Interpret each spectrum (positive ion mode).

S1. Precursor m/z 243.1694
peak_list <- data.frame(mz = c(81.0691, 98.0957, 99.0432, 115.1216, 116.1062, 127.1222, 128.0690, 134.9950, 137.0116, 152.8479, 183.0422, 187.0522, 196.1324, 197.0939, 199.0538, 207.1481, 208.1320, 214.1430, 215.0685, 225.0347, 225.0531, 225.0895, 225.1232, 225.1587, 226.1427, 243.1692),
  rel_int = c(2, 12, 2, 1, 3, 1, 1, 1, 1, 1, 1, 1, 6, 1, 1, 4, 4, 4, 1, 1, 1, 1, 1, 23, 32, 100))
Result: Composition C12H23N2O3+; not identified further. Elutes at 1.0 min.
Peak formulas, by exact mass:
  243.1692: precursor
  226.1427: C12H20NO3+ (loss of NH3)
  225.1587: C12H21N2O2+ (loss of H2O)
  214.1430: C11H20NO3+ (loss of CH3N)
  208.1320: C12H18NO2+ (loss of H2O + NH3)
  207.1481: C12H19N2O+ (loss of 2 H2O)
  196.1324: C11H18NO2+ (loss of CH5NO)
  116.1062: C6H14NO+
  99.0432: C5H7O2+
  98.0957: C6H12N+
  81.0691: C6H9+

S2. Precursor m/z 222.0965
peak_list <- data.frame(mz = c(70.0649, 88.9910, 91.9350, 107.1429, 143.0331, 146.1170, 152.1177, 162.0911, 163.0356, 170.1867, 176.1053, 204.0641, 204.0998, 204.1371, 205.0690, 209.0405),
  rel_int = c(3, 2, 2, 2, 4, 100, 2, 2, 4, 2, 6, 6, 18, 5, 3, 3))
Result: Composition C8H16NO6+; not identified further. This ion alone may not settle the call. Elutes at 1.0 min.
Peak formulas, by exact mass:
  143.0331: C6H7O4+ (loss of C2H9NO2)

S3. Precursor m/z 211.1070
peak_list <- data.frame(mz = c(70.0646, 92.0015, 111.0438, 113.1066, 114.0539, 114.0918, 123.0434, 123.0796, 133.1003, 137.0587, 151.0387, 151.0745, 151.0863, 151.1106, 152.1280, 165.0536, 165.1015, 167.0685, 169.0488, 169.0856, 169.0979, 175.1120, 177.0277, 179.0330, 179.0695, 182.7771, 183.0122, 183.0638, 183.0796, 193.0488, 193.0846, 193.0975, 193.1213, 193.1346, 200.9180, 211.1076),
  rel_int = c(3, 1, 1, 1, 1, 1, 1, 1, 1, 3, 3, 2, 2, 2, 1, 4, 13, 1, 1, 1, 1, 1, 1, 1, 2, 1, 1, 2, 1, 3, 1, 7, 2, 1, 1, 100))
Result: Composition C10H15N2O3+; not identified further. Likely class: Carboxylic acids and derivatives. Elutes at 1.2 min.
Possible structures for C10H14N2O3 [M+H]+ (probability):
  Cyclic-Pro-hyp, O=C1C2CC(O)CN2C(=O)C2CCCN12, p=0.07
  Pelopurin A, O=C1C2CCCN2C(=O)C2(O)CCCN12, p=0.06
  not listed, p=0.87
Peak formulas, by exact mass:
  211.1076: precursor
  169.0856: C9H13O3+ (loss of CH2N2)
  165.1015: C9H13N2O+ (loss of CH2O2)
  165.0536: C9H9O3+ (loss of CH6N2)
  151.0863: C8H11N2O+ (loss of C2H4O2)
  151.0745: C9H11O2+ (loss of CH4N2O)
  151.0387: C8H7O3+ (loss of C2H8N2)
  137.0587: C8H9O2+ (loss of C2H6N2O)
  123.0796: C8H11O+ (loss of C2H4N2O2)
  123.0434: C7H7O2+ (loss of C3H8N2O)
  114.0918: C6H12NO+ (loss of C4H3NO2)
  114.0539: C5H8NO2+ (loss of C5H7NO)
  113.1066: C6H13N2+ (loss of C4H2O3)
  111.0438: C6H7O2+
  70.0646: C4H8N+

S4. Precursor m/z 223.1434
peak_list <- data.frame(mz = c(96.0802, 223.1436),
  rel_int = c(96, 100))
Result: Composition C12H19N2O2+; not identified further. Elutes at 1.6 min.
Peak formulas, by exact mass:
  223.1436: precursor
  96.0802: C6H10N+

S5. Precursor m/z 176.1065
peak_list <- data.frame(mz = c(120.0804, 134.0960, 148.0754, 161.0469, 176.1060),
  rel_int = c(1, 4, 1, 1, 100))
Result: Composition C11H14NO+; not identified further. Elutes at 1.6 min.
Possible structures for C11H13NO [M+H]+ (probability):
  1,2,3,5,6,7-hexahydropyrrolo[1,2-a]indol-8-one, O=C1CCCc2cc3n(c21)CCC3, p=0.10
  not listed, p=0.90
Peak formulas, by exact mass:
  176.1060: precursor
  148.0754: C9H10NO+ (loss of C2H4)
  134.0960: C9H12N+ (loss of C2H2O)
  120.0804: C8H10N+ (loss of C3H4O)

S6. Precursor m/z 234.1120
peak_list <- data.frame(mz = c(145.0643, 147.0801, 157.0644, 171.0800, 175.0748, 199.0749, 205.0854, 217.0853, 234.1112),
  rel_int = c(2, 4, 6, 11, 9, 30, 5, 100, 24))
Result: Composition C13H16NO3+; not identified further. Elutes at 2.4 min.
Peak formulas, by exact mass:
  234.1112: precursor
  217.0853: C13H13O3+ (loss of NH3)
  205.0854: C12H13O3+ (loss of CH3N)
  199.0749: C13H11O2+ (loss of H2O + NH3)
  175.0748: C11H11O2+ (loss of C2H5NO)
  171.0800: C12H11O+ (loss of CH5NO2)
  157.0644: C11H9O+ (loss of C2H7NO2)
  147.0801: C10H11O+ (loss of C3H5NO2)

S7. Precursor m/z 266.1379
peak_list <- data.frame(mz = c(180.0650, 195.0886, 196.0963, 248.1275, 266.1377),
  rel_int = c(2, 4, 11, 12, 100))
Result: Composition C14H20NO4+; not identified further. Elutes at 3.4 min.
Peak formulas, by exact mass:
  266.1377: precursor
  248.1275: C14H18NO3+ (loss of H2O)
  196.0963: C10H14NO3+ (loss of C4H6O)
  195.0886: C10H13NO3+•
  180.0650: C9H10NO3+ (loss of C5H10O)

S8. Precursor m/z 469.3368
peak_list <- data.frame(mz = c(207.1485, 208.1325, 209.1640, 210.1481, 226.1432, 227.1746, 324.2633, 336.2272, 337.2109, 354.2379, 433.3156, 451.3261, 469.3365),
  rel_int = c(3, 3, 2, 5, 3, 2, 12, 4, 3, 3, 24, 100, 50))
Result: Likely formula C24H44N4O5 ([M+H]+, ion C24H45N4O5+). Likely class: Lactams. Elutes at 3.5 min.
Peak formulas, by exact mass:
  469.3365: precursor
  451.3261: C24H43N4O4+ (loss of H2O)
  433.3156: C24H41N4O3+ (loss of 2 H2O)
  324.2633: C18H34N3O2+
  210.1481: C12H20NO2+

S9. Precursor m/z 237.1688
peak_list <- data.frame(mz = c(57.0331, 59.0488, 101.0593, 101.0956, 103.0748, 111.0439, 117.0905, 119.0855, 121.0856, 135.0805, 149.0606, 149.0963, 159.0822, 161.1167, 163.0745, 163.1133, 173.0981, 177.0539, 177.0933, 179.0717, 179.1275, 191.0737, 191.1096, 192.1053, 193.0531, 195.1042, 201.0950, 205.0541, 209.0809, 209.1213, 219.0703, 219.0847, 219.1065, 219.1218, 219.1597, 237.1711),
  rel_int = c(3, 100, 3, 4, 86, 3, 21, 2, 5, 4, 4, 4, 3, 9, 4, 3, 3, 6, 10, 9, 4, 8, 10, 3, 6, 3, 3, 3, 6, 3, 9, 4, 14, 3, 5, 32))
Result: Likely formula C11H24O5 ([M+H]+, ion C11H25O5+). Elutes at 3.5 min.
Peak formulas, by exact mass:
  237.1711: precursor
  179.1275: C8H19O4+ (loss of C3H6O)
  161.1167: C8H17O3+ (loss of C3H8O2)
  135.0805: C9H11O+
  121.0856: C5H13O3+
  117.0905: C6H13O2+
  103.0748: C5H11O2+
  101.0956: C6H13O+
  59.0488: C3H7O+

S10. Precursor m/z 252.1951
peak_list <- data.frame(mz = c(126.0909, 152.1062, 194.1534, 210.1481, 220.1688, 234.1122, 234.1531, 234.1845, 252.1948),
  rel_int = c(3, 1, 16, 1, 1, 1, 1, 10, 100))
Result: Composition C15H26NO2+; not identified further. Elutes at 3.7 min.
Peak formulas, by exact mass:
  252.1948: precursor
  234.1845: C15H24NO+ (loss of H2O)
  210.1481: C12H20NO2+ (loss of C3H6)
  194.1534: C12H20NO+ (loss of C3H6O)
  126.0909: C7H12NO+

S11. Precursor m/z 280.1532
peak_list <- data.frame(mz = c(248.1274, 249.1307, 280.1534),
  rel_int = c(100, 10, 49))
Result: Composition C15H22NO4+; not identified further. Elutes at 3.9 min.
Peak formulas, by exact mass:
  280.1534: precursor
  248.1274: C14H18NO3+ (loss of CH4O)

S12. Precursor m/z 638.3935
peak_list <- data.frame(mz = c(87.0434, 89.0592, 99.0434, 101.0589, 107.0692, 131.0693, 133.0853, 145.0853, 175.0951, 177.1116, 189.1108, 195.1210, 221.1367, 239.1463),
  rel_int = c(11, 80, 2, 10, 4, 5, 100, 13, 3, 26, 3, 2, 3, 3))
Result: Likely formula C27H56O15 ([M+NH4]+, ion C27H60NO15+). Likely class: Glycerolipids. Elutes at 3.9 min.
Possible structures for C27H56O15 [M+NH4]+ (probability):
  OCCOCCOCCOCCOCCOCCOCCOCCOCCOCCOCCOCOCCOCCO, p=0.11
  OCCOCCOCCOCCOCCOCCOCC(O)COCCOCCOCCOCCOCCOCCO (in silico), p=0.10
  not listed, p=0.79
Peak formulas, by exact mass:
  177.1116: C8H17O4+
  145.0853: C7H13O3+
  133.0853: C6H13O3+
  131.0693: C6H11O3+
  107.0692: C4H11O3+
  101.0589: C5H9O2+
  89.0592: C4H9O2+
  87.0434: C4H7O2+

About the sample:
Source given for the study: environmental samples
Instrument: LTQ Orbitrap Elite
Material: sea spray aerosol on filter
Dataset: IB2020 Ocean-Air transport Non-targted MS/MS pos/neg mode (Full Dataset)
